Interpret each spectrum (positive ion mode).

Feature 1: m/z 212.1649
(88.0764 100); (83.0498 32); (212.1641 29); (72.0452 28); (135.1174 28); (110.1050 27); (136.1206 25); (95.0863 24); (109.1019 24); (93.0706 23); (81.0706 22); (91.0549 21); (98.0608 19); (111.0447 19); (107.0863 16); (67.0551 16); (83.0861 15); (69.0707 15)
The ion is C12H22NO2+. Estimated probability 1.00. Eluted at 797 s.
Assigned peaks: 67.0551 C5H7+ | 69.0707 C5H9+ | 72.0452 C3H6NO+ | 81.0706 C6H9+ | 83.0498 C5H7O+ | 83.0861 C6H11+ | 88.0764 C4H10NO+ | 91.0549 C7H7+ | 93.0706 C7H9+ | 95.0863 C7H11+ | 98.0608 C5H8NO+ | 107.0863 C8H11+ | 109.1019 C8H13+ | 111.0447 C6H7O2+ | 135.1174 C10H15+ | 212.1641 C12H22NO2+ (precursor)

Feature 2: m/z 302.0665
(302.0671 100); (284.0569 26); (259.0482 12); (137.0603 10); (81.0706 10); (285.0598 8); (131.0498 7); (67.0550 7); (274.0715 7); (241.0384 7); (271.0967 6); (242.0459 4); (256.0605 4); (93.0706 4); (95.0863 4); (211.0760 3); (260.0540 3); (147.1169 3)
C15H12NO6+; most likely C15H11NO6 as [M+H]+. No structure assigned. Estimated probability 0.84. Eluted at 799 s.
Assigned peaks: 67.0550 C5H7+ | 131.0498 C9H7O+ | 211.0760 C14H11O2+ | 241.0384 C13H7NO4+• | 242.0459 C13H8NO4+ | 259.0482 C13H9NO5+• | 274.0715 C14H12NO5+ | 284.0569 C15H10NO5+ | 302.0671 C15H12NO6+ (precursor)

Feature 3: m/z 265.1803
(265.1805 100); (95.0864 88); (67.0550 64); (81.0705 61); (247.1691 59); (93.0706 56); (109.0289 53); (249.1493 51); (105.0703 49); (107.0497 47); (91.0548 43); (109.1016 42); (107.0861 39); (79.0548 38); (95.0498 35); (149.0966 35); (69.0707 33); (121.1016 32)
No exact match. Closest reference: FA 18:3;O2 ([M+H-H2O]+ 293.2111), shifted by -28.0313 (-C2H4). 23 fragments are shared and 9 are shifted. Ion formula C16H25O3+. Treat the relationship as a lead only. Eluted at 800 s.
Assigned peaks: 67.0550 C5H7+ | 69.0707 C5H9+ | 79.0548 C6H7+ | 81.0705 C6H9+ | 91.0548 C7H7+ | 93.0706 C7H9+ | 95.0498 C6H7O+ | 95.0864 C7H11+ | 105.0703 C8H9+ | 107.0497 C7H7O+ | 107.0861 C8H11+ | 109.1016 C8H13+ | 121.1016 C9H13+ | 149.0966 C10H13O+ | 265.1805 C16H25O3+ (precursor)

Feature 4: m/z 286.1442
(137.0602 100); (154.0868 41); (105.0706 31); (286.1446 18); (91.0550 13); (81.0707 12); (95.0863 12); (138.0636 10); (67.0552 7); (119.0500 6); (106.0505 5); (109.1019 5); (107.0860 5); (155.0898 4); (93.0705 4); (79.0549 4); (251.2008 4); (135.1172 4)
C17H20NO3+; most likely C17H19NO3 as [M+H]+. No structure assigned. Class: Phenols. Estimated probability 0.98. Eluted at 801 s.
Ranked candidates for C17H19NO3 [M+H]+: 24% N-[2-(3,4-dihydroxyphenyl)ethyl]-3-phenylpropanamide, O=C(CCc1ccccc1)NCCc1ccc(O)c(O)c1 | 76% none of these
Assigned peaks: 67.0552 C5H7+ | 79.0549 C6H7+ | 81.0707 C6H9+ | 91.0550 C7H7+ | 93.0705 C7H9+ | 95.0863 C7H11+ | 105.0706 C8H9+ | 106.0505 C3H8NO3+ | 107.0860 C8H11+ | 109.1019 C8H13+ | 119.0500 C8H7O+ | 137.0602 C8H9O2+ | 154.0868 C8H12NO2+ | 286.1446 C17H20NO3+ (precursor)

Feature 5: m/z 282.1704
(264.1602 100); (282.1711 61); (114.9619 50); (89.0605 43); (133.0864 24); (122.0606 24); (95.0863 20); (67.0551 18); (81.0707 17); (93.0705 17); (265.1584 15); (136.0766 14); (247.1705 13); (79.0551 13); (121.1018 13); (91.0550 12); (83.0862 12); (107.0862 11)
The ion is C15H24NO4+. Estimated probability 1.00. Eluted at 802 s.
Assigned peaks: 67.0551 C5H7+ | 79.0551 C6H7+ | 81.0707 C6H9+ | 83.0862 C6H11+ | 91.0550 C7H7+ | 93.0705 C7H9+ | 95.0863 C7H11+ | 107.0862 C8H11+ | 121.1018 C9H13+ | 122.0606 C7H8NO+ | 136.0766 C8H10NO+ | 264.1602 C15H22NO3+ | 282.1711 C15H24NO4+ (precursor)

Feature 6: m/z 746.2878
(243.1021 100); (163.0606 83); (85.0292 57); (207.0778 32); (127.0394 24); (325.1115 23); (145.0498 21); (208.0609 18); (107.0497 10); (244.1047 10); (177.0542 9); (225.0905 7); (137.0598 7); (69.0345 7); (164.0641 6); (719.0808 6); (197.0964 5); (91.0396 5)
The ion is C33H48NO18+. Class: Stilbenes. Estimated probability 0.99. Eluted at 802 s.
Assigned peaks: 69.0345 C4H5O+ | 85.0292 C4H5O2+ | 91.0396 C3H7O3+ | 107.0497 C7H7O+ | 127.0394 C6H7O3+ | 137.0598 C8H9O2+ | 145.0498 C6H9O4+ | 163.0606 C6H11O5+ | 197.0964 C14H13O+ | 208.0609 C10H10NO4+ | 243.1021 C15H15O3+ | 325.1115 C22H15NO2+•

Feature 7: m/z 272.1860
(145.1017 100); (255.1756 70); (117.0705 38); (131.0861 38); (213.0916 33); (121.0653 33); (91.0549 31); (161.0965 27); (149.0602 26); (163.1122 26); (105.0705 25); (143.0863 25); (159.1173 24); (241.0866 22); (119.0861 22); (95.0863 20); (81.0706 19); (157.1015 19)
C14H26NO4+; most likely C14H22O4 as [M+NH4]+. No structure assigned. Estimated probability 0.94. Eluted at 804 s.
Assigned peaks: 81.0706 C6H9+ | 91.0549 C7H7+ | 95.0863 C7H11+ | 105.0705 C8H9+ | 117.0705 C9H9+ | 119.0861 C9H11+ | 121.0653 C8H9O+ | 131.0861 C10H11+ | 143.0863 C11H11+ | 145.1017 C11H13+ | 149.0602 C9H9O2+ | 157.1015 C12H13+ | 159.1173 C12H15+ | 161.0965 C11H13O+ | 163.1122 C11H15O+

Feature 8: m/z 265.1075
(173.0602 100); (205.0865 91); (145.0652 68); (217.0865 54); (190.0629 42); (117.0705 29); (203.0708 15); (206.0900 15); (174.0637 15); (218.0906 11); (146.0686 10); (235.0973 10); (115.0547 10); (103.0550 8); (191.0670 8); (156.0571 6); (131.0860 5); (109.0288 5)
The ion is C14H17O5+. Estimated probability 1.00. Eluted at 804 s.
Assigned peaks: 103.0550 C8H7+ | 109.0288 C6H5O2+ | 115.0547 C9H7+ | 117.0705 C9H9+ | 131.0860 C10H11+ | 145.0652 C10H9O+ | 173.0602 C11H9O2+ | 190.0629 C11H10O3+• | 203.0708 C12H11O3+ | 205.0865 C12H13O3+ | 217.0865 C13H13O3+ | 235.0973 C13H15O4+

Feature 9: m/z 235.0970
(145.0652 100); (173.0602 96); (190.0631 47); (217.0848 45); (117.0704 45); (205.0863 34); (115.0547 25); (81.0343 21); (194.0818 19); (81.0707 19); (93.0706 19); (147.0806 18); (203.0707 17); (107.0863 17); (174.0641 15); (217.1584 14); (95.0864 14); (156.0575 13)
The ion is C13H15O4+. Estimated probability 1.00. Eluted at 805 s.
Assigned peaks: 81.0343 C5H5O+ | 81.0707 C6H9+ | 93.0706 C7H9+ | 95.0864 C7H11+ | 107.0863 C8H11+ | 115.0547 C9H7+ | 117.0704 C9H9+ | 145.0652 C10H9O+ | 147.0806 C10H11O+ | 156.0575 C11H8O+• | 173.0602 C11H9O2+ | 190.0631 C11H10O3+• | 203.0707 C12H11O3+ | 205.0863 C12H13O3+

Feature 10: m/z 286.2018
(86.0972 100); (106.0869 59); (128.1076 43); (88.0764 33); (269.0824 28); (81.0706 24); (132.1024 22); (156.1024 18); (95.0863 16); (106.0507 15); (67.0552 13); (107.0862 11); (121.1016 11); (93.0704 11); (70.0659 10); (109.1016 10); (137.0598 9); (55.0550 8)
The ion is C15H28NO4+. Estimated probability 0.99. Eluted at 806 s.
Assigned peaks: 55.0550 C4H7+ | 67.0552 C5H7+ | 70.0659 C4H8N+ | 81.0706 C6H9+ | 86.0972 C5H12N+ | 88.0764 C4H10NO+ | 93.0704 C7H9+ | 95.0863 C7H11+ | 106.0507 C3H8NO3+ | 106.0869 C4H12NO2+ | 107.0862 C8H11+ | 109.1016 C8H13+ | 121.1016 C9H13+ | 128.1076 C7H14NO+ | 132.1024 C6H14NO2+ | 137.0598 C8H9O2+ | 156.1024 C8H14NO2+

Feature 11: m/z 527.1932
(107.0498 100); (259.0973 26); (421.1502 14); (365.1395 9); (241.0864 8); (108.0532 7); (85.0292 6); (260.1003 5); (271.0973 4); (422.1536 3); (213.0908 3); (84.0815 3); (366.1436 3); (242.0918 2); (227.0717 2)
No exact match. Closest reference: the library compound, COc1ccc(CCC(=O)c2c(O)cc(O)cc2OC2OC(CO)C(O)C(O)C2O)cc1 ([M+H]+ 451.1599), shifted by +76.0313 (+C6H4). 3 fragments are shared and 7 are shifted. Likely C28H30O10, observed as [M+H]+. The scaffold is a hypothesis. Eluted at 807 s.
Assigned peaks: 85.0292 C4H5O2+ | 107.0498 C7H7O+ | 241.0864 C15H13O3+ | 259.0973 C15H15O4+ | 271.0973 C16H15O4+ | 365.1395 C22H21O5+

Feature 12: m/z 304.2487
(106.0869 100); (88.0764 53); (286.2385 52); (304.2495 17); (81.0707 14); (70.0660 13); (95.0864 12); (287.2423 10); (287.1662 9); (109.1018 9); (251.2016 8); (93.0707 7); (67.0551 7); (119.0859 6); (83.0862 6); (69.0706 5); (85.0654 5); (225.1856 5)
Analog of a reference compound (O=C(CCCCCCCCCO)N(CCO)CCO); mass difference +28.0313, +C2H4. (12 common, 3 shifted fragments) That gives C16H33NO4 ([M+H]+). Treat the relationship as a lead only. Eluted at 807 s.
Assigned peaks: 67.0551 C5H7+ | 69.0706 C5H9+ | 70.0660 C4H8N+ | 81.0707 C6H9+ | 83.0862 C6H11+ | 88.0764 C4H10NO+ | 93.0707 C7H9+ | 95.0864 C7H11+ | 106.0869 C4H12NO2+ | 109.1018 C8H13+ | 119.0859 C9H11+ | 286.2385 C16H32NO3+ | 304.2495 C16H34NO4+ (precursor)

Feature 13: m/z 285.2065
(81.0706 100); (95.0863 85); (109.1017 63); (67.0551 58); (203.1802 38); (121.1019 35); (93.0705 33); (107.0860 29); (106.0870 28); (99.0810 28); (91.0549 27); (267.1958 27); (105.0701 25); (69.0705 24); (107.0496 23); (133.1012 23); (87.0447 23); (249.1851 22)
The ion is C16H29O4+. Estimated probability 0.99. Eluted at 809 s.
Assigned peaks: 67.0551 C5H7+ | 69.0705 C5H9+ | 81.0706 C6H9+ | 87.0447 C4H7O2+ | 91.0549 C7H7+ | 93.0705 C7H9+ | 95.0863 C7H11+ | 99.0810 C6H11O+ | 105.0701 C8H9+ | 107.0496 C7H7O+ | 107.0860 C8H11+ | 109.1017 C8H13+ | 121.1019 C9H13+ | 133.1012 C10H13+ | 203.1802 C15H23+ | 267.1958 C16H27O3+

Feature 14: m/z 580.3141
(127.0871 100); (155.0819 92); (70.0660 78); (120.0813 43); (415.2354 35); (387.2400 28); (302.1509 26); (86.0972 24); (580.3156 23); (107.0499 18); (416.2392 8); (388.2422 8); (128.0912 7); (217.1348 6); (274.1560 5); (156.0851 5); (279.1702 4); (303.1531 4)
C31H42N5O6+; most likely C31H41N5O6 as [M+H]+. No structure assigned. Class: Polypeptides. Estimated probability 0.99. Eluted at 809 s.
Ranked candidates for C31H41N5O6 [M+H]+: 12% CCC(C)C(NC(=O)C(Cc1ccccc1)NC(=O)C1CCCN1C(=O)CN)C(=O)NC(Cc1ccccc1)C(=O)O (in silico) | 88% none of these
Assigned peaks: 70.0660 C4H8N+ | 86.0972 C5H12N+ | 107.0499 C7H7O+ | 120.0813 C8H10N+ | 127.0871 C6H11N2O+ | 155.0819 C7H11N2O2+ | 217.1348 C13H17N2O+ | 274.1560 C15H20N3O2+ | 302.1509 C16H20N3O3+ | 387.2400 C21H31N4O3+ | 415.2354 C22H31N4O4+ | 580.3156 C31H42N5O6+ (precursor)

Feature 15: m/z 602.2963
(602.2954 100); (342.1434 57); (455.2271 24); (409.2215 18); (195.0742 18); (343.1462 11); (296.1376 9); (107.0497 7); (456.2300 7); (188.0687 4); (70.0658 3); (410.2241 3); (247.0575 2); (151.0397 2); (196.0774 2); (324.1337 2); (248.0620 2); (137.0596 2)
C31H41N5NaO6+; most likely C31H41N5O6 as [M+Na]+. No structure assigned. Class: Polypeptides. Estimated probability 0.98. Eluted at 810 s.
Assigned peaks: 70.0658 C4H8N+ | 107.0497 C7H7O+ | 188.0687 C9H11NNaO2+ | 409.2215 C18H32N3NaO6+• | 602.2954 C31H41N5NaO6+ (precursor)

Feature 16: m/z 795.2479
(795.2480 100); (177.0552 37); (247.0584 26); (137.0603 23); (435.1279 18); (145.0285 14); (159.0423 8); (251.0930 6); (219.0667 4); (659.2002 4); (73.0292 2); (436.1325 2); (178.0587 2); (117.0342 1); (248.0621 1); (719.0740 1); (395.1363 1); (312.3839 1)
C38H44NaO17+; most likely C38H44O17 as [M+Na]+. No structure assigned. Estimated probability 0.93. Eluted at 810 s.
Assigned peaks: 73.0292 C3H5O2+ | 137.0603 C8H9O2+ | 145.0285 C9H5O2+ | 159.0423 C8H8NaO2+ | 177.0552 C10H9O3+ | 219.0667 C12H11O4+ | 247.0584 C11H12NaO5+ | 251.0930 C13H15O5+ | 435.1279 C19H24NaO10+ | 659.2002 C32H35O15+ | 795.2480 C38H44NaO17+ (precursor)

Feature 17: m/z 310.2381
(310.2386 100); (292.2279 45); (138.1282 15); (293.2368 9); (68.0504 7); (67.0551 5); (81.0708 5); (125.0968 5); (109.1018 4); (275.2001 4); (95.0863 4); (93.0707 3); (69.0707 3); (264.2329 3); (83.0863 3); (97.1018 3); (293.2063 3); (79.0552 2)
The ion is C18H32NO3+. Estimated probability 0.99. Eluted at 811 s.
Assigned peaks: 67.0551 C5H7+ | 68.0504 C4H6N+ | 69.0707 C5H9+ | 79.0552 C6H7+ | 81.0708 C6H9+ | 83.0863 C6H11+ | 93.0707 C7H9+ | 95.0863 C7H11+ | 97.1018 C7H13+ | 109.1018 C8H13+ | 125.0968 C8H13O+ | 138.1282 C9H16N+ | 264.2329 C17H30NO+ | 292.2279 C18H30NO2+ | 293.2368 C18H31NO2+• | 310.2386 C18H32NO3+ (precursor)

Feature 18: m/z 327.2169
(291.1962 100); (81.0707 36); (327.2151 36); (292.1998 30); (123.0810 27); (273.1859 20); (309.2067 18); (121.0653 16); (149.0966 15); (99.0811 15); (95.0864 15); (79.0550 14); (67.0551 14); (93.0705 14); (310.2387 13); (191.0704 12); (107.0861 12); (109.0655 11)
The ion is C18H31O5+. Estimated probability 1.00. Eluted at 812 s.
Assigned peaks: 67.0551 C5H7+ | 79.0550 C6H7+ | 81.0707 C6H9+ | 93.0705 C7H9+ | 95.0864 C7H11+ | 99.0811 C6H11O+ | 107.0861 C8H11+ | 109.0655 C7H9O+ | 121.0653 C8H9O+ | 123.0810 C8H11O+ | 149.0966 C10H13O+ | 273.1859 C18H25O2+ | 291.1962 C18H27O3+ | 309.2067 C18H29O4+ | 327.2151 C18H31O5+ (precursor)

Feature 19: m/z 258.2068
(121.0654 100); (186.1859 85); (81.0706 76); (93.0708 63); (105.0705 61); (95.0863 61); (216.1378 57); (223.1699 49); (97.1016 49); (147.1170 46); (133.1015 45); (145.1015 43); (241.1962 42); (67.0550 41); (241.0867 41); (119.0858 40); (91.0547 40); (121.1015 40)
The ion is C14H28NO3+. Estimated probability 0.99. Eluted at 812 s.
Assigned peaks: 67.0550 C5H7+ | 81.0706 C6H9+ | 91.0547 C7H7+ | 93.0708 C7H9+ | 95.0863 C7H11+ | 97.1016 C7H13+ | 105.0705 C8H9+ | 119.0858 C9H11+ | 121.0654 C8H9O+ | 121.1015 C9H13+ | 133.1015 C10H13+ | 145.1015 C11H13+ | 147.1170 C11H15+ | 186.1859 C11H24NO+ | 223.1699 C14H23O2+

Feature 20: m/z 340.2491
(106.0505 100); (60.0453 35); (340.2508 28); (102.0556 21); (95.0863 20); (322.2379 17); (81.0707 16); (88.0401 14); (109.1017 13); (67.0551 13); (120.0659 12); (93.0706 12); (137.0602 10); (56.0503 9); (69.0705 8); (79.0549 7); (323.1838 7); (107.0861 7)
C19H34NO4+; most likely C19H33NO4 as [M+H]+. No structure assigned. Class: Carboxylic acids and derivatives. Estimated probability 0.95. Eluted at 813 s.
Assigned peaks: 56.0503 C3H6N+ | 60.0453 C2H6NO+ | 67.0551 C5H7+ | 69.0705 C5H9+ | 79.0549 C6H7+ | 81.0707 C6H9+ | 88.0401 C3H6NO2+ | 93.0706 C7H9+ | 95.0863 C7H11+ | 102.0556 C4H8NO2+ | 106.0505 C3H8NO3+ | 107.0861 C8H11+ | 109.1017 C8H13+ | 120.0659 C4H10NO3+ | 137.0602 C8H9O2+ | 340.2508 C19H34NO4+ (precursor)

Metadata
Sample origin: Cyrtopodium glutiniferum
Acquired on: Q Exactive Plus
Preparation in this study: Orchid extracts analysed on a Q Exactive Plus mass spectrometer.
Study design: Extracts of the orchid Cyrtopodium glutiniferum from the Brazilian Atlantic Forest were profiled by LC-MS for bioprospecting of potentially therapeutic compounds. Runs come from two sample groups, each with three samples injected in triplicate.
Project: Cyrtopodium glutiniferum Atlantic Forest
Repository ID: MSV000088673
